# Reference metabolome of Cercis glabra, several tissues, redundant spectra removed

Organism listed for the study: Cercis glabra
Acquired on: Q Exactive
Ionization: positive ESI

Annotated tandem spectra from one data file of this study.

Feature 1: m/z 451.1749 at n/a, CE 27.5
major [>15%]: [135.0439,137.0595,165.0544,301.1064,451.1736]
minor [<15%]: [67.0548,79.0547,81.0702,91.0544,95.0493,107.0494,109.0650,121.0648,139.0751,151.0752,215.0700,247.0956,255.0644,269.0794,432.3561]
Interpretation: Composition C26H27O7+; not identified further.
Fragment ions: 79.0547: C6H7+ | 107.0494: C7H7O+ | 109.0650: C7H9O+ | 121.0648: C8H9O+ | 135.0439: C8H7O2+ | 137.0595: C8H9O2+ | 151.0752: C9H11O2+ | 165.0544: C9H9O3+ | 215.0700: C13H11O3+ | 247.0956: C14H15O4+ | 255.0644: C15H11O4+ | 301.1064: C17H17O5+ | 451.1736: C26H27O7+ precursor

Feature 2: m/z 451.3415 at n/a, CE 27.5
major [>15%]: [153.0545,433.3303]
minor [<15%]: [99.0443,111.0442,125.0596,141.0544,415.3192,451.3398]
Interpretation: Composition C27H47O5+; not identified further.
Fragment ions: 125.0596: C7H9O2+ | 141.0544: C7H9O3+ | 153.0545: C8H9O3+ | 433.3303: C27H45O4+ (loss of H2O) | 451.3398: C27H47O5+ precursor

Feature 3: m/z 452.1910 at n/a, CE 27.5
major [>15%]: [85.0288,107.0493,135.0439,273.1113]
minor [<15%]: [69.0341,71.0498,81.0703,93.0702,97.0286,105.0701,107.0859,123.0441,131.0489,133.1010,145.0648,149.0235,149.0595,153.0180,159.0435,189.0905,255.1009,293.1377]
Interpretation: Ion C22H30NO9+, likely [M+NH4]+ of C22H26O9; structure open.
Fragment ions: 69.0341: C4H5O+ | 81.0703: C6H9+ | 85.0288: C4H5O2+ | 97.0286: C5H5O2+ | 107.0493: C7H7O+ | 135.0439: C8H7O2+ | 145.0648: C10H9O+ | 149.0595: C9H9O2+ | 255.1009: C16H15O3+ | 273.1113: C16H17O4+ | 293.1377: C16H21O5+

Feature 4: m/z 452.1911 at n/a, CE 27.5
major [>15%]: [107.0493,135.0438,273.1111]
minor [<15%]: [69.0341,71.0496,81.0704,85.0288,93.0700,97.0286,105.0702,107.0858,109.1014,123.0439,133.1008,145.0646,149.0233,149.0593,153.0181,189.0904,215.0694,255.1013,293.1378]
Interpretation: Ion C22H30NO9+, likely [M+NH4]+ of C22H26O9; structure open.
Fragment ions: 69.0341: C4H5O+ | 71.0496: C4H7O+ | 81.0704: C6H9+ | 85.0288: C4H5O2+ | 97.0286: C5H5O2+ | 107.0493: C7H7O+ | 123.0439: C7H7O2+ | 135.0438: C8H7O2+ | 145.0646: C10H9O+ | 149.0593: C9H9O2+ | 255.1013: C16H15O3+ | 273.1111: C16H17O4+ | 293.1378: C16H21O5+

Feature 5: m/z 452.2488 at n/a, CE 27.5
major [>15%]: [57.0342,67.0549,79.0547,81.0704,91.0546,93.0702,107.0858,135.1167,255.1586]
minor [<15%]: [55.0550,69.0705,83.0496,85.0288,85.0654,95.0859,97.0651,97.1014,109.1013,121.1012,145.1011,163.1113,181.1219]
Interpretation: Ion C20H38NO10+, likely [M+NH4]+ of C20H34O10; structure open.
Fragment ions: 55.0550: C4H7+ | 57.0342: C3H5O+ | 67.0549: C5H7+ | 69.0705: C5H9+ | 79.0547: C6H7+ | 81.0704: C6H9+ | 83.0496: C5H7O+ | 85.0288: C4H5O2+ | 85.0654: C5H9O+ | 91.0546: C7H7+ | 93.0702: C7H9+ | 95.0859: C7H11+ | 97.0651: C6H9O+ | 97.1014: C7H13+ | 107.0858: C8H11+ | 109.1013: C8H13+ | 121.1012: C9H13+ | 135.1167: C10H15+ | 145.1011: C11H13+ | 163.1113: C11H15O+ | 181.1219: C11H17O2+ | 255.1586: C14H23O4+

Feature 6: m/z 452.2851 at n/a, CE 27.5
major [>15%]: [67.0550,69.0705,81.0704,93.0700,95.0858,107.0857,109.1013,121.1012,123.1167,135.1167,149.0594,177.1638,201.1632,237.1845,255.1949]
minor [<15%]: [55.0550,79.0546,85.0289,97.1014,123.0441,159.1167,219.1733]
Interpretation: Ion C21H42NO9+, likely [M+NH4]+ of C21H38O9; structure open.
Fragment ions: 55.0550: C4H7+ | 67.0550: C5H7+ | 69.0705: C5H9+ | 79.0546: C6H7+ | 81.0704: C6H9+ | 85.0289: C4H5O2+ | 93.0700: C7H9+ | 95.0858: C7H11+ | 97.1014: C7H13+ | 107.0857: C8H11+ | 109.1013: C8H13+ | 121.1012: C9H13+ | 123.0441: C7H7O2+ | 123.1167: C9H15+ | 135.1167: C10H15+ | 149.0594: C9H9O2+ | 159.1167: C12H15+ | 177.1638: C13H21+ | 201.1632: C15H21+ | 237.1845: C15H25O2+ | 255.1949: C15H27O3+

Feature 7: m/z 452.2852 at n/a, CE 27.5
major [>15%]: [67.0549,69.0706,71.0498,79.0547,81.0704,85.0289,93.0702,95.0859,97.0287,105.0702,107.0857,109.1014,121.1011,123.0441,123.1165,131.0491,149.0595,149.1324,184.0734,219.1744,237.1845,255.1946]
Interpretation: Ion C21H42NO9+, likely [M+NH4]+ of C21H38O9; structure open.
Fragment ions: 67.0549: C5H7+ | 69.0706: C5H9+ | 71.0498: C4H7O+ | 79.0547: C6H7+ | 81.0704: C6H9+ | 85.0289: C4H5O2+ | 93.0702: C7H9+ | 95.0859: C7H11+ | 97.0287: C5H5O2+ | 105.0702: C8H9+ | 107.0857: C8H11+ | 109.1014: C8H13+ | 121.1011: C9H13+ | 123.0441: C7H7O2+ | 123.1165: C9H15+ | 131.0491: C9H7O+ | 149.0595: C9H9O2+ | 149.1324: C11H17+ | 184.0734: C9H12O4+• | 219.1744: C15H23O+ | 237.1845: C15H25O2+ | 255.1946: C15H27O3+

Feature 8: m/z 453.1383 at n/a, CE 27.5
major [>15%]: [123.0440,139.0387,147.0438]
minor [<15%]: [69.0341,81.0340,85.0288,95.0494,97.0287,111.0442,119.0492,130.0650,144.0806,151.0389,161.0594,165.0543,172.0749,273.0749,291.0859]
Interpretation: Ion C21H25O11+, likely [M+H]+ of C21H24O11; structure open. Class: Flavonoids.
Candidates for C21H24O11 [M+H]+, with the chance of each: Catechin 7-O-glucopyranoside, OCC1OC(Oc2cc(O)c3c(c2)OC(c2ccc(O)c(O)c2)C(O)C3)C(O)C(O)C1O: 50% | Catechin-5-O-glucoside, OCC1OC(Oc2cc(O)cc3c2CC(O)C(c2ccc(O)c(O)c2)O3)C(O)C(O)C1O: 17% | Catechin 4'-O-glucopyranoside, OCC1OC(Oc2ccc(C3Oc4cc(O)cc(O)c4CC3O)cc2O)C(O)C(O)C1O: 7% | Catechin 3'-glucoside, OCC1OC(Oc2cc(C3Oc4cc(O)cc(O)c4CC3O)ccc2O)C(O)C(O)C1O: 5% | none of these: 21%
Fragment ions: 85.0288: C4H5O2+ | 119.0492: C8H7O+ | 123.0440: C7H7O2+ | 139.0387: C7H7O3+ | 147.0438: C9H7O2+ | 165.0543: C9H9O3+ | 273.0749: C15H13O5+ | 291.0859: C15H15O6+
